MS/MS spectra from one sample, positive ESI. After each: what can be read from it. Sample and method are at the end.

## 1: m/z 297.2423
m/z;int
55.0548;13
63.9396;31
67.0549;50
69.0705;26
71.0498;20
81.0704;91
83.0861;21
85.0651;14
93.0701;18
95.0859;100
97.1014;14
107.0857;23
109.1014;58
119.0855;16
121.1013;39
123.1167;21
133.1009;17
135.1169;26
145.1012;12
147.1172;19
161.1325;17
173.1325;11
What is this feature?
[M+H]+ of C18H32O3. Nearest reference: FA 18:2;O; the fit is partial. RT = 245 s

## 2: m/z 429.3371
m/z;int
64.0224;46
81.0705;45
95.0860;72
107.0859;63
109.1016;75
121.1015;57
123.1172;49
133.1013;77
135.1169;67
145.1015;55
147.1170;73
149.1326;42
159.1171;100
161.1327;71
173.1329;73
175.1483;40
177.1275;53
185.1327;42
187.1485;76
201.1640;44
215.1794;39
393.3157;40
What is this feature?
C28H44O3, [M+H]+: Ergosterol peroxide or an isomer (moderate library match). C12(C)CCC3C4(C=CC5(CC(O)CCC35C)OO4)C1CCC2C(C)C=CC(C)C(C)C. RT = 248 s

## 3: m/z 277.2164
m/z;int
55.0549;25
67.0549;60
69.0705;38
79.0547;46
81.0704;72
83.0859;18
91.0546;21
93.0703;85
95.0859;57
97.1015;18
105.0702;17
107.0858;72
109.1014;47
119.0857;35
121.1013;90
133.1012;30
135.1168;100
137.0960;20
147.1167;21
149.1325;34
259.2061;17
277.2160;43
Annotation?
Main product ions: 107.0858 C8H11+, 93.0703 C7H9+, 81.0704 C6H9+, 67.0549 C5H7+. C18H30O3, seen as [M+H-H2O]+: FA 18:3;O. Only the carbons, unsaturation and extra oxygens of the chain are known. RT = 255 s

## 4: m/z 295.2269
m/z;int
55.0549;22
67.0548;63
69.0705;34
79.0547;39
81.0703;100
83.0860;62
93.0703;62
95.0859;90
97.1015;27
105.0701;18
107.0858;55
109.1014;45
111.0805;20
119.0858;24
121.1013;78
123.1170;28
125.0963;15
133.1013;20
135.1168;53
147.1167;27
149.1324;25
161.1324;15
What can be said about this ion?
Assigned ions: 95.0859 C7H11+, 81.0703 C6H9+. Level 3: C18H30O3 | [M+H]+ | FA 18:3;O or isomer. RT = 257 s

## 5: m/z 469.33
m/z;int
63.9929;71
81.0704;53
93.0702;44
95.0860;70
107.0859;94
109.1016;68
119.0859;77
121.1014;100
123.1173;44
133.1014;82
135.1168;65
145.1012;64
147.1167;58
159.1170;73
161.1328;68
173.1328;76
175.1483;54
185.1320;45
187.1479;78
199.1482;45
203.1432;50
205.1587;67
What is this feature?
[M+H]+ of C30H44O4; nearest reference CC1(C(=O)O)CCC2(C)CCC3(C)C(=C2C1)CC(=O)C1C2(C)CCC(=O)C(C)(C)C2CCC13C, or a close isomer. RT = 272 s

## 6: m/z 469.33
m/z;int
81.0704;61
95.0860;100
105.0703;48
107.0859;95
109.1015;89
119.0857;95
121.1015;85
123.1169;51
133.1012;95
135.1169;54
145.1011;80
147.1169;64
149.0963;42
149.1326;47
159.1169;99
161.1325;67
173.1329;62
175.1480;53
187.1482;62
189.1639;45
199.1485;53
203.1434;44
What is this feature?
Level 3: C30H44O4 | [M+H]+ | CC1(C(=O)O)CCC2(C)CCC3(C)C(=C2C1)CC(=O)C1C2(C)CCC(=O)C(C)(C)C2CCC13C or isomer. RT = 300 s

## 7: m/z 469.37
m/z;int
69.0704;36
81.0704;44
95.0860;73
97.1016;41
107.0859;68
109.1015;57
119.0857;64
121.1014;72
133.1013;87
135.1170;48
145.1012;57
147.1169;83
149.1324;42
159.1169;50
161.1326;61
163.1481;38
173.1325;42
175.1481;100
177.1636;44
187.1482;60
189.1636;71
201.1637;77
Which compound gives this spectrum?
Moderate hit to methyl betulonate, C=C(C)C1CCC2(C(=O)OC)CCC3(C)C(CCC4C5(C)CCC(=O)C(C)(C)C5CCC43C)C12; C31H48O3 as [M+H]+. The formula is firmer than the structure. The isomer Dehydroeburicoic acid (C=C(CCC(C(=O)O)C1CCC2(C)C3=CCC4C(C)(CCC(O)C4(C)C)C3=CCC12C)C(C)C) fits about as well. RT = 314 s

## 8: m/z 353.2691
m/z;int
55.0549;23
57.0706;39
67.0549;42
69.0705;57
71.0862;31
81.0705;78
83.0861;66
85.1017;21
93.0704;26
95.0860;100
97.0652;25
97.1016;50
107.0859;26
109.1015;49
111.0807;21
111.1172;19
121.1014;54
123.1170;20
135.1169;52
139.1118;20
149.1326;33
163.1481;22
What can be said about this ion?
C21H36O4, [M+H]+: MG 18:3 or an isomer (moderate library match). The chain is known only by its carbons and double bonds. Class: monoacylglycerol. RT = 334 s

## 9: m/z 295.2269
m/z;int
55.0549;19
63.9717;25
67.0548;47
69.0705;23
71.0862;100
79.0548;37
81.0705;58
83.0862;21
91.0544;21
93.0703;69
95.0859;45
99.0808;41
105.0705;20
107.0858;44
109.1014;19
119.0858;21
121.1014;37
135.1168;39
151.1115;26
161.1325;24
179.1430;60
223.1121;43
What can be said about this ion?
Fragments: 179.1430 C12H19O+, 93.0703 C7H9+, 71.0862 C5H11+. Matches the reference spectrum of FA 18:3;O: C18H30O3, ion [M+H]+. The places of the oxygens and of any double bond are not determined. RT = 350 s

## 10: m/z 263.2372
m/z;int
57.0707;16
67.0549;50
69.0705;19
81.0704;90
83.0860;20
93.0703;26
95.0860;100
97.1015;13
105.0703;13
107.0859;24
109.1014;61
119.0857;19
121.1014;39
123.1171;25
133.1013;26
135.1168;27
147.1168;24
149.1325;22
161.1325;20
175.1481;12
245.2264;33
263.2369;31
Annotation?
Fragments: 109.1014 C8H13+, 95.0860 C7H11+, 81.0704 C6H9+. Putatively 2,4,6-Tri-tert-butylphenol (C18H30O, [M+H]+): CC(C)(C)c1cc(C(C)(C)C)c(O)c(C(C)(C)C)c1. Belongs to Benzenoids / Benzene and substituted derivatives. RT = 352 s

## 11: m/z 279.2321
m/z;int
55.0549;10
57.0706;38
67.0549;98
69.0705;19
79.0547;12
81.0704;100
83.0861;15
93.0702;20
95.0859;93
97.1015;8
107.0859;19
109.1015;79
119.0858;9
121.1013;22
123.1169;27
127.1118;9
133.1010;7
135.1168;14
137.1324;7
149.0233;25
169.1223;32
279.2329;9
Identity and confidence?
Peaks explained: 95.0859 C7H11+, 81.0704 C6H9+, 67.0549 C5H7+. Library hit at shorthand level: FA 18:2;O | C18H32O3 | [M+H-H2O]+. Only the carbons, unsaturation and extra oxygens of the chain are known. Compound class: fatty acid. RT = 372 s

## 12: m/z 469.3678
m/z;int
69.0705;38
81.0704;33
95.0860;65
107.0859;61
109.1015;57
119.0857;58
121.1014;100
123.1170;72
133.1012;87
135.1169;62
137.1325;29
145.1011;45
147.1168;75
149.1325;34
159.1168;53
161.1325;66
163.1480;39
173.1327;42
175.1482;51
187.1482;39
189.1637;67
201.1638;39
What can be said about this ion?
Formula C31H48O3, ion [M+H]+. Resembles methyl betulonate (C1CC(=O)C(C)(C)C2CCC3(C)C(CCC4C5C(C(=C)C)CCC5(C(=O)OC)CCC43C)C12C) but not peak for peak; possibly an isomer. The spectrum does not separate it from Dehydroeburicoic acid (C=C(CCC(C(=O)O)C1CCC2(C)C3=CCC4C(C)(CCC(O)C4(C)C)C3=CCC12C)C(C)C). Class: Prenol lipids. RT = 378 s

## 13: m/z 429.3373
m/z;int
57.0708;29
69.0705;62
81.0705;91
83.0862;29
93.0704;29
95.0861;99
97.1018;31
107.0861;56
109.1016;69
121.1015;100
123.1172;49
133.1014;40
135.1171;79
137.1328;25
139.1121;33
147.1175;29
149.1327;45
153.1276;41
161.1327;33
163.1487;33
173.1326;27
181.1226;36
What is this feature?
[M+H]+ of C28H44O3. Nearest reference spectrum Ergosterol peroxide, CC(C)C(C)C=CC(C)C1CCC2C1(C)CCC1C23C=CC2(CC(O)CCC12C)OO3; the fit is partial, so an isomer is as likely. RT = 423 s

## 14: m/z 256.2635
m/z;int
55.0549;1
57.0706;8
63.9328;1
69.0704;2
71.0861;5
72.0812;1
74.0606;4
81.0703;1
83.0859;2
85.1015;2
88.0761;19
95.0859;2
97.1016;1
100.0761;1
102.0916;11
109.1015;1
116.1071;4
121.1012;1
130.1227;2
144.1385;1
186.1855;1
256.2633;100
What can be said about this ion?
Level 2: Palmitamide | C16H33NO | [M+H]+ | CCCCCCCCCCCCCCCC(N)=O Chain isomers are possible. RT = 427 s

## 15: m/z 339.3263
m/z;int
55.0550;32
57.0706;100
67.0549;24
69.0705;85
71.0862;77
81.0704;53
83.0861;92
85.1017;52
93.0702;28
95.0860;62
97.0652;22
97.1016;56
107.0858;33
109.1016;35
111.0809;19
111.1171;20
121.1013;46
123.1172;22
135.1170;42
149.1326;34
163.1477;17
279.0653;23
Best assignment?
C22H42O2, seen as [M+H]+: FA 22:1. Double-bond position and branching are not determined. RT = 454 s

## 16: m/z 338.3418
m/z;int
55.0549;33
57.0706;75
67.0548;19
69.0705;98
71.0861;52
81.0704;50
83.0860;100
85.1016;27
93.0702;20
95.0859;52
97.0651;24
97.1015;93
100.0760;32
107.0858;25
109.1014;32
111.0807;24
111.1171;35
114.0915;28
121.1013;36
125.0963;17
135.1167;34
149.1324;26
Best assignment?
Main product ions: 97.1015 C7H13+, 83.0860 C6H11+, 69.0705 C5H9+, 57.0706 C4H9+. Lipid FA 22:1 amide (C22H43NO, [M+H]+), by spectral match. Double-bond position and branching are not determined. RT = 503 s

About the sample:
Source: Euphorbiaceae
Instrument: Q-Exactive Plus
Preparation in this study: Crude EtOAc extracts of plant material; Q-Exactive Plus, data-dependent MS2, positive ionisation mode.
Sample metadata: material: plant crude extract; extract: ethyl acetate; method: Q-Exactive Plus, ddMS2, positive mode; setting: New Caledonia
Title: New Caledonian Euphorbiaceae part1
